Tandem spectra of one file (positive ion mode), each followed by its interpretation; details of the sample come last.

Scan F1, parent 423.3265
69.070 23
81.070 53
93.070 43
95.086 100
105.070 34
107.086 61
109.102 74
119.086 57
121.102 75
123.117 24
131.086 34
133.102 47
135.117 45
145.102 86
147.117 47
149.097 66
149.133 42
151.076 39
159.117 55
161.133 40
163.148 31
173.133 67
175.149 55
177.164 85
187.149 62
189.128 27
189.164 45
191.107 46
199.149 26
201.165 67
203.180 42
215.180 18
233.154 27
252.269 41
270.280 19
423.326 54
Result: Composition C29H43O2+; not identified further. Confidence 0.92. Eluted at 301 s.
Fragment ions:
  69.070 = C5H9+
  81.070 = C6H9+
  93.070 = C7H9+
  95.086 = C7H11+
  105.070 = C8H9+
  107.086 = C8H11+
  109.102 = C8H13+
  119.086 = C9H11+
  121.102 = C9H13+
  123.117 = C9H15+
  131.086 = C10H11+
  133.102 = C10H13+
  135.117 = C10H15+
  145.102 = C11H13+
  147.117 = C11H15+
  149.097 = C10H13O+
  149.133 = C11H17+
  151.076 = C9H11O2+
  159.117 = C12H15+
  161.133 = C12H17+
  163.148 = C12H19+
  173.133 = C13H17+
  175.149 = C13H19+
  177.164 = C13H21+
  187.149 = C14H19+
  189.128 = C13H17O+
  189.164 = C14H21+
  191.107 = C12H15O2+
  199.149 = C15H19+
  201.165 = C15H21+
  203.180 = C15H23+
  215.180 = C16H23+
  233.154 = C15H21O2+
  423.326 = precursor

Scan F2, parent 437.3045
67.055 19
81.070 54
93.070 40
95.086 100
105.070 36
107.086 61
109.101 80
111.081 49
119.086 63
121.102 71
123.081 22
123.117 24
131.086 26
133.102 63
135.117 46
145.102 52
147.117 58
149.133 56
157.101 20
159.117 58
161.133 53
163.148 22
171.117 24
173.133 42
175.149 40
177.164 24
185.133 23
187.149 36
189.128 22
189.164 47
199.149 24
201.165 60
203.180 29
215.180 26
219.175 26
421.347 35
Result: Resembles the [M+H-H2O]+ spectrum of enoxolone (CC1(C(=O)O)CCC2(C)CCC3(C)C(=CC(=O)C4C5(C)CCC(O)C(C)(C)C5CCC43C)C2C1, m/z 453.3363); the precursor differs by -CH4. Ion formula C29H41O3+. The scaffold is a hypothesis. Eluted at 305 s.
Fragment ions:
  67.055 = C5H7+
  81.070 = C6H9+
  93.070 = C7H9+
  95.086 = C7H11+
  105.070 = C8H9+
  107.086 = C8H11+
  109.101 = C8H13+
  119.086 = C9H11+
  121.102 = C9H13+
  123.117 = C9H15+
  131.086 = C10H11+
  133.102 = C10H13+
  135.117 = C10H15+
  145.102 = C11H13+
  147.117 = C11H15+
  149.133 = C11H17+
  157.101 = C12H13+
  159.117 = C12H15+
  161.133 = C12H17+
  163.148 = C12H19+
  171.117 = C13H15+
  173.133 = C13H17+
  175.149 = C13H19+
  185.133 = C14H17+
  187.149 = C14H19+
  189.164 = C14H21+
  199.149 = C15H19+
  201.165 = C15H21+

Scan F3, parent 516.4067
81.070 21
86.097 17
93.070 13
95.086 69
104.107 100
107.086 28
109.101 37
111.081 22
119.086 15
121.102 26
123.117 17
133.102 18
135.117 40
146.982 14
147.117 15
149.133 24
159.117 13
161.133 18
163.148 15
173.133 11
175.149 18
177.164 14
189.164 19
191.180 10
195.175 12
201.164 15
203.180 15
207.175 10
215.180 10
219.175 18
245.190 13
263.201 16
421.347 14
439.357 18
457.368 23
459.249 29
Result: Best ion formula, uncertain: C32H54NO4+. Another ion of the same compound would help confirm this. Confidence 0.64. Eluted at 307 s.
Fragment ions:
  81.070 = C6H9+
  86.097 = C5H12N+
  93.070 = C7H9+
  95.086 = C7H11+
  104.107 = C5H14NO+
  107.086 = C8H11+
  109.101 = C8H13+
  111.081 = C7H11O+
  119.086 = C9H11+
  121.102 = C9H13+
  123.117 = C9H15+
  133.102 = C10H13+
  135.117 = C10H15+
  147.117 = C11H15+
  149.133 = C11H17+
  159.117 = C12H15+
  161.133 = C12H17+
  163.148 = C12H19+
  173.133 = C13H17+
  175.149 = C13H19+
  177.164 = C13H21+
  189.164 = C14H21+
  191.180 = C14H23+
  195.175 = C13H23O+
  201.164 = C15H21+
  203.180 = C15H23+
  207.175 = C14H23O+
  215.180 = C16H23+
  219.175 = C15H23O+
  245.190 = C17H25O+
  263.201 = C17H27O2+
  421.347 = C30H45O+ loss of C2H9NO3
  439.357 = C30H47O2+ loss of C2H7NO2
  457.368 = C30H49O3+ loss of C2H5NO

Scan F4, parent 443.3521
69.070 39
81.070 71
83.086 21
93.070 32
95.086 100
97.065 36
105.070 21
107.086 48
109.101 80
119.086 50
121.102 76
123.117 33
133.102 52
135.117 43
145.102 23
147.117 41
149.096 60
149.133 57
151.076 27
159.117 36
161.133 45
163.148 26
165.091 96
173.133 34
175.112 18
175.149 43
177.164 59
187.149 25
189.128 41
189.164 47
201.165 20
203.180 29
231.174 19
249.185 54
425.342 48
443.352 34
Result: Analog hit: 24(S)-hydroxycholesterol | CC(C)C(O)CCC(C)C1CCC2C3CC=C4CC(O)CCC4(C)C3CCC12C | [M+H-H2O]+ | delta +58.0055 | +C2H2O2. Ion formula C29H47O3+. Treat the relationship as a lead only. Eluted at 312 s.
Fragment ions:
  69.070 = C5H9+
  81.070 = C6H9+
  83.086 = C6H11+
  93.070 = C7H9+
  95.086 = C7H11+
  105.070 = C8H9+
  107.086 = C8H11+
  109.101 = C8H13+
  119.086 = C9H11+
  121.102 = C9H13+
  123.117 = C9H15+
  133.102 = C10H13+
  135.117 = C10H15+
  145.102 = C11H13+
  147.117 = C11H15+
  149.133 = C11H17+
  151.076 = C9H11O2+
  159.117 = C12H15+
  161.133 = C12H17+
  163.148 = C12H19+
  165.091 = C10H13O2+
  173.133 = C13H17+
  175.149 = C13H19+
  177.164 = C13H21+
  187.149 = C14H19+
  189.164 = C14H21+
  201.165 = C15H21+
  203.180 = C15H23+
  249.185 = C16H25O2+
  425.342 = C29H45O2+ loss of H2O
  443.352 = precursor

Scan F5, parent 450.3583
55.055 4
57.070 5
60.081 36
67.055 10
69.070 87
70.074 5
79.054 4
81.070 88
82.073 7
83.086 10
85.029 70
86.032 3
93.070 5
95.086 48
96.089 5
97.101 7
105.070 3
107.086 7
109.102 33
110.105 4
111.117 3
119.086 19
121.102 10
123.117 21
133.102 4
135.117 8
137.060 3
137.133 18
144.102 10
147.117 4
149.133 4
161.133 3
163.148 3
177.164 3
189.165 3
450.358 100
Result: Composition C27H48NO4+; not identified further. Confidence 0.99. Eluted at 315 s.
Fragment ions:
  55.055 = C4H7+
  57.070 = C4H9+
  60.081 = C3H10N+
  67.055 = C5H7+
  69.070 = C5H9+
  79.054 = C6H7+
  81.070 = C6H9+
  83.086 = C6H11+
  85.029 = C4H5O2+
  93.070 = C7H9+
  95.086 = C7H11+
  97.101 = C7H13+
  107.086 = C8H11+
  109.102 = C8H13+
  119.086 = C9H11+
  121.102 = C9H13+
  123.117 = C9H15+
  133.102 = C10H13+
  135.117 = C10H15+
  137.133 = C10H17+
  144.102 = C7H14NO2+
  147.117 = C11H15+
  149.133 = C11H17+
  450.358 = precursor

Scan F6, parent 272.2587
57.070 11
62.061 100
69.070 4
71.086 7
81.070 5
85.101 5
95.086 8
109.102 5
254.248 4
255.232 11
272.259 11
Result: Fragments are those of a N-acylethanolamine. Mass fits NAE 14:0, C16H33NO2, as [M+H]+. Eluted at 315 s.
Fragment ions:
  57.070 = C4H9+
  62.061 = C2H8NO+
  71.086 = C5H11+
  81.070 = C6H9+
  85.101 = C6H13+
  95.086 = C7H11+
  109.102 = C8H13+
  254.248 = C16H32NO+ loss of H2O
  255.232 = C16H31O2+ loss of NH3
  272.259 = precursor

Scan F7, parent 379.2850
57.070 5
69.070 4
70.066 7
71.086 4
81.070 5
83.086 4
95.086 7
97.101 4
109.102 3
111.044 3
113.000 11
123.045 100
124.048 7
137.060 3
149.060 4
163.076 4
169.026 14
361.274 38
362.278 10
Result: Composition C23H39O4+; not identified further. Confidence 1.00. Eluted at 321 s.
Fragment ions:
  57.070 = C4H9+
  69.070 = C5H9+
  81.070 = C6H9+
  83.086 = C6H11+
  95.086 = C7H11+
  97.101 = C7H13+
  123.045 = C7H7O2+
  163.076 = C10H11O2+
  361.274 = C23H37O3+ loss of H2O

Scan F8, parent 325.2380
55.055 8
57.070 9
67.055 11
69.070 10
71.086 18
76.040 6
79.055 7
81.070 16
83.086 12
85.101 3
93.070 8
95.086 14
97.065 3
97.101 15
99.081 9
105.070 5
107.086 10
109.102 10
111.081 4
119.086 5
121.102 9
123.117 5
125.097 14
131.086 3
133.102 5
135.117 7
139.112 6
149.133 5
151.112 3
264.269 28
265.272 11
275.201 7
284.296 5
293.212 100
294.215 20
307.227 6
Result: Composition C19H33O4+; not identified further. Confidence 1.00. Eluted at 321 s.
Fragment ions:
  55.055 = C4H7+
  57.070 = C4H9+
  67.055 = C5H7+
  69.070 = C5H9+
  71.086 = C5H11+
  79.055 = C6H7+
  81.070 = C6H9+
  83.086 = C6H11+
  93.070 = C7H9+
  95.086 = C7H11+
  97.101 = C7H13+
  99.081 = C6H11O+
  105.070 = C8H9+
  107.086 = C8H11+
  109.102 = C8H13+
  119.086 = C9H11+
  121.102 = C9H13+
  123.117 = C9H15+
  125.097 = C8H13O+
  133.102 = C10H13+
  135.117 = C10H15+
  139.112 = C9H15O+
  149.133 = C11H17+
  275.201 = C18H27O2+ loss of CH6O2
  293.212 = C18H29O3+ loss of CH4O
  307.227 = C19H31O3+ loss of H2O

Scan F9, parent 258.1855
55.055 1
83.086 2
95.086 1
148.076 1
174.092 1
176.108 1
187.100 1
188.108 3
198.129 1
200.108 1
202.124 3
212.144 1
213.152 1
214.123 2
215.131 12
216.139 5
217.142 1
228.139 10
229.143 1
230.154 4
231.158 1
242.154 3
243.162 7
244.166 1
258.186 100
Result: Composition C17H24NO+; not identified further. Confidence 0.99. Eluted at 323 s.
Fragment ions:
  55.055 = C4H7+
  83.086 = C6H11+
  95.086 = C7H11+
  148.076 = C9H10NO+
  174.092 = C11H12NO+ loss of C6H12
  176.108 = C11H14NO+ loss of C6H10
  188.108 = C12H14NO+ loss of C5H10
  198.129 = C14H16N+ loss of C3H8O
  200.108 = C13H14NO+ loss of C4H10
  202.124 = C13H16NO+ loss of C4H8
  212.144 = C15H18N+ loss of C2H6O
  214.123 = C14H16NO+ loss of C3H8
  215.131 = C14H17NO+•
  216.139 = C14H18NO+ loss of C3H6
  228.139 = C15H18NO+ loss of C2H6
  230.154 = C15H20NO+ loss of C2H4
  242.154 = C16H20NO+ loss of CH4
  243.162 = C16H21NO+•
  258.186 = precursor

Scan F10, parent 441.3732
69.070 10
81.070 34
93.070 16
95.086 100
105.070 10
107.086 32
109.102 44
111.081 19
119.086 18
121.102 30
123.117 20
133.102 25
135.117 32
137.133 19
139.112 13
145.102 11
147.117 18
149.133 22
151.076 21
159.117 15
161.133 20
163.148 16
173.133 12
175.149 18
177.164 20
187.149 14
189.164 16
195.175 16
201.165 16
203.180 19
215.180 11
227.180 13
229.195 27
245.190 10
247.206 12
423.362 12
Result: C30H49O2+; most likely C30H48O2 as [M+H]+. No structure assigned. Confidence 0.81. Eluted at 324 s.
Possible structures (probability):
  0.29 Soyaspongenol C, CC1(C)C=CC2(C)CCC3(C)C(=CCC4C5(C)CCC(O)C(C)(CO)C5CCC43C)C2C1 as [M+H]+
  0.08 soyasapogenol B, CC1(C)CC(O)C2(C)CCC3(C)C(=CCC4C5(C)CCC(O)C(C)(CO)C5CCC43C)C2C1 as [M+H-H2O]+
  0.03 CC1C(=O)CCC2C1(C)CCC1C2(C)CCC2(C)C3CC(C)(CO)CCC3(CO)CCC12C as [M+H-H2O]+
  0.60 other
Fragment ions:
  69.070 = C5H9+
  81.070 = C6H9+
  93.070 = C7H9+
  95.086 = C7H11+
  105.070 = C8H9+
  107.086 = C8H11+
  109.102 = C8H13+
  111.081 = C7H11O+
  119.086 = C9H11+
  121.102 = C9H13+
  123.117 = C9H15+
  133.102 = C10H13+
  135.117 = C10H15+
  137.133 = C10H17+
  139.112 = C9H15O+
  145.102 = C11H13+
  147.117 = C11H15+
  149.133 = C11H17+
  151.076 = C9H11O2+
  159.117 = C12H15+
  161.133 = C12H17+
  163.148 = C12H19+
  173.133 = C13H17+
  175.149 = C13H19+
  177.164 = C13H21+
  187.149 = C14H19+
  189.164 = C14H21+
  195.175 = C13H23O+
  201.165 = C15H21+
  203.180 = C15H23+
  215.180 = C16H23+
  227.180 = C17H23+
  229.195 = C17H25+
  245.190 = C17H25O+
  247.206 = C17H27O+
  423.362 = C30H47O+ loss of H2O

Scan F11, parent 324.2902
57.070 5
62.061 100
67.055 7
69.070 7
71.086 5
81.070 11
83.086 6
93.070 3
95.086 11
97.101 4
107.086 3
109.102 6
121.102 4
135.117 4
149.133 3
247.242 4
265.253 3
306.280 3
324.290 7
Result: Lipid NAE 18:2 (C20H37NO2, [M+H]+); chains and positions are not fixed. Confidence 0.97. Eluted at 325 s.
Fragment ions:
  57.070 = C4H9+
  62.061 = C2H8NO+
  67.055 = C5H7+
  69.070 = C5H9+
  71.086 = C5H11+
  81.070 = C6H9+
  83.086 = C6H11+
  95.086 = C7H11+
  97.101 = C7H13+
  109.102 = C8H13+
  121.102 = C9H13+
  135.117 = C10H15+
  324.290 = precursor

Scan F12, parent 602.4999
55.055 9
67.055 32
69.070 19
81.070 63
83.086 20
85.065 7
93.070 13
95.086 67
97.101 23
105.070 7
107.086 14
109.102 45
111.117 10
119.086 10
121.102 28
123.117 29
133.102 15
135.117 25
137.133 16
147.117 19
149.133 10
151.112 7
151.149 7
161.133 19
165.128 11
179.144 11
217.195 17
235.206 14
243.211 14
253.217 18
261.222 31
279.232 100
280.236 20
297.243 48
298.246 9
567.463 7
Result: Composition C34H68NO7+; not identified further. Confidence 0.94. Eluted at 326 s.
Fragment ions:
  55.055 = C4H7+
  67.055 = C5H7+
  69.070 = C5H9+
  81.070 = C6H9+
  83.086 = C6H11+
  85.065 = C5H9O+
  93.070 = C7H9+
  95.086 = C7H11+
  97.101 = C7H13+
  105.070 = C8H9+
  107.086 = C8H11+
  109.102 = C8H13+
  111.117 = C8H15+
  119.086 = C9H11+
  121.102 = C9H13+
  123.117 = C9H15+
  133.102 = C10H13+
  135.117 = C10H15+
  137.133 = C10H17+
  147.117 = C11H15+
  149.133 = C11H17+
  151.112 = C10H15O+
  151.149 = C11H19+
  161.133 = C12H17+
  165.128 = C11H17O+
  179.144 = C12H19O+
  217.195 = C16H25+
  235.206 = C16H27O+
  243.211 = C18H27+
  253.217 = C16H29O2+
  261.222 = C18H29O+
  279.232 = C18H31O2+
  297.243 = C18H33O3+
  567.463 = C34H63O6+ loss of H2O + NH3

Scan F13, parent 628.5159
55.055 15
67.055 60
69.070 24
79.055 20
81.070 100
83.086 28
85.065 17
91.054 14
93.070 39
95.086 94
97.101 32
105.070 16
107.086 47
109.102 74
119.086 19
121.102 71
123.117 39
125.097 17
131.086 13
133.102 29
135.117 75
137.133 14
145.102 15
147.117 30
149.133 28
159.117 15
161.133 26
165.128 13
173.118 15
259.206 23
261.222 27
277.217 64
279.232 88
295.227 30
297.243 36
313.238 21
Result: C36H70NO7+; most likely C36H66O7 as [M+NH4]+. No structure assigned. Confidence 0.93. Eluted at 334 s.
Fragment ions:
  55.055 = C4H7+
  67.055 = C5H7+
  69.070 = C5H9+
  79.055 = C6H7+
  81.070 = C6H9+
  83.086 = C6H11+
  85.065 = C5H9O+
  91.054 = C7H7+
  93.070 = C7H9+
  95.086 = C7H11+
  97.101 = C7H13+
  105.070 = C8H9+
  107.086 = C8H11+
  109.102 = C8H13+
  119.086 = C9H11+
  121.102 = C9H13+
  123.117 = C9H15+
  125.097 = C8H13O+
  131.086 = C10H11+
  133.102 = C10H13+
  135.117 = C10H15+
  137.133 = C10H17+
  145.102 = C11H13+
  147.117 = C11H15+
  149.133 = C11H17+
  159.117 = C12H15+
  161.133 = C12H17+
  165.128 = C11H17O+
  173.118 = C9H17O3+
  259.206 = C18H27O+
  261.222 = C18H29O+
  277.217 = C18H29O2+
  279.232 = C18H31O2+
  295.227 = C18H31O3+
  297.243 = C18H33O3+
  313.238 = C18H33O4+

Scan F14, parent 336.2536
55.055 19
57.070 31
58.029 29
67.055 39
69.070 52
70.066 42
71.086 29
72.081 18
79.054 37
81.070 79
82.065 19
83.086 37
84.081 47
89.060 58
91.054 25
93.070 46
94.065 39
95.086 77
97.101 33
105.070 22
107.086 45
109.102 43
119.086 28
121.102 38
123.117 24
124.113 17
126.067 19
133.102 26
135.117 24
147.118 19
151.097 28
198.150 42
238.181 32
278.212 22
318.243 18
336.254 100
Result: Composition C20H34NO3+; not identified further. Confidence 0.99. Eluted at 335 s.
Fragment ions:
  55.055 = C4H7+
  57.070 = C4H9+
  58.029 = C2H4NO+
  67.055 = C5H7+
  69.070 = C5H9+
  70.066 = C4H8N+
  71.086 = C5H11+
  72.081 = C4H10N+
  79.054 = C6H7+
  81.070 = C6H9+
  82.065 = C5H8N+
  83.086 = C6H11+
  84.081 = C5H10N+
  91.054 = C7H7+
  93.070 = C7H9+
  94.065 = C6H8N+
  95.086 = C7H11+
  97.101 = C7H13+
  105.070 = C8H9+
  107.086 = C8H11+
  109.102 = C8H13+
  119.086 = C9H11+
  121.102 = C9H13+
  123.117 = C9H15+
  124.113 = C8H14N+
  133.102 = C10H13+
  135.117 = C10H15+
  147.118 = C11H15+
  198.150 = C11H20NO2+
  238.181 = C14H24NO2+ loss of C6H10O
  278.212 = C17H28NO2+ loss of C3H6O
  318.243 = C20H32NO2+ loss of H2O
  336.254 = precursor

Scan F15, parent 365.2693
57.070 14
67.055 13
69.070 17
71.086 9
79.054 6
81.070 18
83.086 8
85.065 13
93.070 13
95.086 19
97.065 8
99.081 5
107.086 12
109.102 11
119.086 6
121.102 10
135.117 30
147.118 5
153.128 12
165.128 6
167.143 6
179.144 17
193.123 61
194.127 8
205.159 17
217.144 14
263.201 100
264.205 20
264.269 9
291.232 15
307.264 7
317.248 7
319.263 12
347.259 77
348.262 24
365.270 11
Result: Composition C22H37O4+; not identified further. Confidence 0.97. Eluted at 336 s.
Fragment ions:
  57.070 = C4H9+
  67.055 = C5H7+
  69.070 = C5H9+
  71.086 = C5H11+
  79.054 = C6H7+
  81.070 = C6H9+
  83.086 = C6H11+
  85.065 = C5H9O+
  93.070 = C7H9+
  95.086 = C7H11+
  97.065 = C6H9O+
  99.081 = C6H11O+
  107.086 = C8H11+
  109.102 = C8H13+
  119.086 = C9H11+
  121.102 = C9H13+
  135.117 = C10H15+
  147.118 = C11H15+
  153.128 = C10H17O+
  165.128 = C11H17O+
  167.143 = C11H19O+
  179.144 = C12H19O+
  193.123 = C12H17O2+
  205.159 = C14H21O+
  217.144 = C11H21O4+
  263.201 = C17H27O2+
  291.232 = C19H31O2+ loss of C3H6O2
  307.264 = C20H35O2+ loss of C2H2O2
  317.248 = C21H33O2+ loss of CH4O2
  319.263 = C21H35O2+ loss of CH2O2
  347.259 = C22H35O3+ loss of H2O
  365.270 = precursor

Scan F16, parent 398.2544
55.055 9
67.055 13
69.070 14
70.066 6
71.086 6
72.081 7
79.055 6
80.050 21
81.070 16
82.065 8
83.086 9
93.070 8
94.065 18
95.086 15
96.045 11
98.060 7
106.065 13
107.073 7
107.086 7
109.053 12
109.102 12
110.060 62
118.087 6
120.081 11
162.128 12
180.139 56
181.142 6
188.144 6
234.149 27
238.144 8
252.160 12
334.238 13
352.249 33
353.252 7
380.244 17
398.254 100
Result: Composition C21H36NO6+; not identified further. Confidence 0.97. Eluted at 340 s.
Fragment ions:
  55.055 = C4H7+
  67.055 = C5H7+
  69.070 = C5H9+
  70.066 = C4H8N+
  71.086 = C5H11+
  72.081 = C4H10N+
  79.055 = C6H7+
  80.050 = C5H6N+
  81.070 = C6H9+
  82.065 = C5H8N+
  83.086 = C6H11+
  93.070 = C7H9+
  94.065 = C6H8N+
  95.086 = C7H11+
  96.045 = C5H6NO+
  98.060 = C5H8NO+
  106.065 = C7H8N+
  107.073 = C7H9N+•
  107.086 = C8H11+
  109.053 = C6H7NO+•
  109.102 = C8H13+
  110.060 = C6H8NO+
  118.087 = C5H12NO2+
  120.081 = C8H10N+
  162.128 = C11H16N+
  180.139 = C11H18NO+
  188.144 = C13H18N+
  234.149 = C14H20NO2+
  238.144 = C13H20NO3+
  252.160 = C14H22NO3+
  334.238 = C20H32NO3+ loss of CH2O2 + H2O
  352.249 = C20H34NO4+ loss of CH2O2
  380.244 = C21H34NO5+ loss of H2O
  398.254 = precursor

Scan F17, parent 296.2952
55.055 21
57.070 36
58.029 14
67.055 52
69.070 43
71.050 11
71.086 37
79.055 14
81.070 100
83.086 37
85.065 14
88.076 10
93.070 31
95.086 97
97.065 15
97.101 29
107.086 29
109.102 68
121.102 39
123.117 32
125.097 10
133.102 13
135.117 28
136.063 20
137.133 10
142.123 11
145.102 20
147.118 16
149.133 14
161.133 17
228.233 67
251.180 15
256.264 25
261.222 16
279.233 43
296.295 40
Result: C19H38NO+; most likely C19H37NO as [M+H]+. No structure assigned. Confidence 0.75. Eluted at 345 s.
Fragment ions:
  55.055 = C4H7+
  57.070 = C4H9+
  58.029 = C2H4NO+
  67.055 = C5H7+
  69.070 = C5H9+
  71.050 = C4H7O+
  71.086 = C5H11+
  79.055 = C6H7+
  81.070 = C6H9+
  83.086 = C6H11+
  85.065 = C5H9O+
  88.076 = C4H10NO+
  93.070 = C7H9+
  95.086 = C7H11+
  97.065 = C6H9O+
  97.101 = C7H13+
  107.086 = C8H11+
  109.102 = C8H13+
  121.102 = C9H13+
  123.117 = C9H15+
  125.097 = C8H13O+
  133.102 = C10H13+
  135.117 = C10H15+
  137.133 = C10H17+
  142.123 = C8H16NO+
  147.118 = C11H15+
  149.133 = C11H17+
  161.133 = C12H17+
  228.233 = C14H30NO+ loss of C5H8
  256.264 = C16H34NO+ loss of C3H4
  296.295 = precursor

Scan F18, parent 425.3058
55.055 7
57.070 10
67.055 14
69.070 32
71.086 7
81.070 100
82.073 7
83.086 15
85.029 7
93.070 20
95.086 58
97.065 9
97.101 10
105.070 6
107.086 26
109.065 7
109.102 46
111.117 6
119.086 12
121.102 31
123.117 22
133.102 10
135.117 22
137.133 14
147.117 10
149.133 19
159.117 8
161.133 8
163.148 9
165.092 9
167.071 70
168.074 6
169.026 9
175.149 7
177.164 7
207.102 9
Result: Composition C28H41O3+; not identified further. Class: Prenol lipids. Confidence 1.00. Eluted at 352 s.
Fragment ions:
  55.055 = C4H7+
  57.070 = C4H9+
  67.055 = C5H7+
  69.070 = C5H9+
  71.086 = C5H11+
  81.070 = C6H9+
  83.086 = C6H11+
  85.029 = C4H5O2+
  93.070 = C7H9+
  95.086 = C7H11+
  97.065 = C6H9O+
  97.101 = C7H13+
  105.070 = C8H9+
  107.086 = C8H11+
  109.065 = C7H9O+
  109.102 = C8H13+
  111.117 = C8H15+
  119.086 = C9H11+
  121.102 = C9H13+
  123.117 = C9H15+
  133.102 = C10H13+
  135.117 = C10H15+
  137.133 = C10H17+
  147.117 = C11H15+
  149.133 = C11H17+
  159.117 = C12H15+
  161.133 = C12H17+
  163.148 = C12H19+
  165.092 = C10H13O2+
  167.071 = C9H11O3+
  175.149 = C13H19+
  177.164 = C13H21+
  207.102 = C12H15O3+

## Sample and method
Species: Mus musculus
MS platform: Q-Exactive
Preparation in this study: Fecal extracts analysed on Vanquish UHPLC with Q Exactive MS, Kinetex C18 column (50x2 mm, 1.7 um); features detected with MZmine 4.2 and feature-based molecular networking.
Genotype: Apoe knockout
Material: feces
Study: ApoEKO IHC mousegut
Repository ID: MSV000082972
